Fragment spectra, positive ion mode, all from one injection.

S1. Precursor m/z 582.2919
strong (>30%): 136.0752 [C8H10NO+] 188.0700 [C11H10NO2+] 205.0966 [C11H13N2O2+] 249.1587 [C14H21N2O2+] 277.1534 [C15H21N2O3+] 306.1449 [C15H20N3O4+]
medium (5-30%): 120.0812 [C8H10N+] 132.0814 [C9H10N+] 137.0793 144.0823 146.0587 [C9H8NO+] 159.0910 [C10H11N2+] 180.1004 187.1442 [C9H19N2O2+] 189.0734 206.1008 215.1385 [C10H19N2O3+] 245.0920 [C13H13N2O3+] 250.1621 260.1380 [C14H18N3O2+] 278.1586 288.1324 [C15H18N3O3+] 307.1455 316.1308 378.1990 379.2082 401.2189 564.2775 [C30H38N5O6+ loss of H2O]
Best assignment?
C30H40N5O7+; most likely C30H39N5O7 as [M+H]+. No structure assigned. Eluted at 4.6 min.
Candidates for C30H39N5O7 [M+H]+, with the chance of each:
- CCC(C)C(NC(=O)C(N)Cc1ccc(O)cc1)C(=O)NC(C(=O)NC(Cc1c[nH]c2ccccc12)C(=O)O)C(C)O (in silico): 9%
- CC(C)CC(NC(=O)C(N)Cc1ccc(O)cc1)C(=O)NC(C(=O)NC(Cc1c[nH]c2ccccc12)C(=O)O)C(C)O (in silico): 6%
- something else: 85%

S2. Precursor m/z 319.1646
strong (>30%): 148.0751 [C9H10NO+] 166.0854 [C9H12NO2+] 194.0804 [C10H12NO3+]
medium (5-30%): 106.0656 [C7H8N+] 120.0805 [C8H10N+] 132.0809 [C9H10N+] 134.0596 [C8H8NO+] 135.0676 [C8H9NO+•] 136.0730 148.1003 149.0787 167.0870 176.0697 [C10H10NO2+] 177.0754 178.0865 [C10H12NO2+] 190.0857 [C11H12NO2+] 195.0818 216.1025 [C13H14NO2+] 258.1115 [C15H16NO3+ loss of C2H7NO] 259.1417 [C15H19N2O2+ loss of C2H4O2] 273.1606
weak (<5%): 121.0875 124.0742 150.0882 156.0754 229.1350 230.1173 [C14H16NO2+ loss of C3H7NO2]
What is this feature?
C17H23N2O4+; most likely C17H22N2O4 as [M+H]+. No structure assigned. Eluted at 4.8 min.

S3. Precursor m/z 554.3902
strong (>30%): 199.1796 [C11H23N2O+] 227.1742 [C12H23N2O2+] 229.1536 [C11H21N2O3+]
medium (5-30%): 230.1562 243.1684 328.2228 [C16H30N3O4+]
weak (<5%): 120.0810 [C8H10N+] 157.1313 169.1347 183.1460 200.1837 228.1795 326.2415 [C17H32N3O3+]
Best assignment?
C28H52N5O6+; most likely C28H51N5O6 as [M+H]+. No structure assigned. Class: Polypeptides. Eluted at 4.8 min.

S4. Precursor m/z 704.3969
strong (>30%): 242.1490 [C11H20N3O3+] 258.1427 263.1381 [C14H19N2O3+] 350.1698 442.2666
medium (5-30%): 120.0803 [C8H10N+] 136.0744 [C8H10NO+] 143.1175 [C7H15N2O+] 157.0971 [C7H13N2O2+] 157.1323 [C8H17N2O+] 171.1145 185.0917 [C8H13N2O3+] 185.1276 [C9H17N2O2+] 201.1222 [C9H17N2O3+] 215.1344 217.1334 [C13H17N2O+] 240.1351 245.1288 [C14H17N2O2+] 264.1433 284.1626 311.1708 312.1765 327.2377 [C16H31N4O3+] 329.1804 332.1620 351.1721 355.2342 704.3945 [C34H54N7O9+ precursor]
What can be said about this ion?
C34H54N7O9+; most likely C34H53N7O9 as [M+H]+. No structure assigned. Class: Polypeptides. Eluted at 4.9 min.

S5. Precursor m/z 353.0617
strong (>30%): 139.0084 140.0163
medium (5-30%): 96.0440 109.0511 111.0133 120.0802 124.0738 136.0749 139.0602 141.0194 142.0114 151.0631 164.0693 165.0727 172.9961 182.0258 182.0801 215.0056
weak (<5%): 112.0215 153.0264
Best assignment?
Unknown. Eluted at 5.0 min.

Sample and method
The study covers: Homo sapiens, Rattus norvegicus
Instrument: maXis
Preparation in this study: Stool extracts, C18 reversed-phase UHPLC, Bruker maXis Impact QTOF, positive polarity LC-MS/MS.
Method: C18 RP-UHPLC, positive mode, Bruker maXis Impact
Material: stool
Project: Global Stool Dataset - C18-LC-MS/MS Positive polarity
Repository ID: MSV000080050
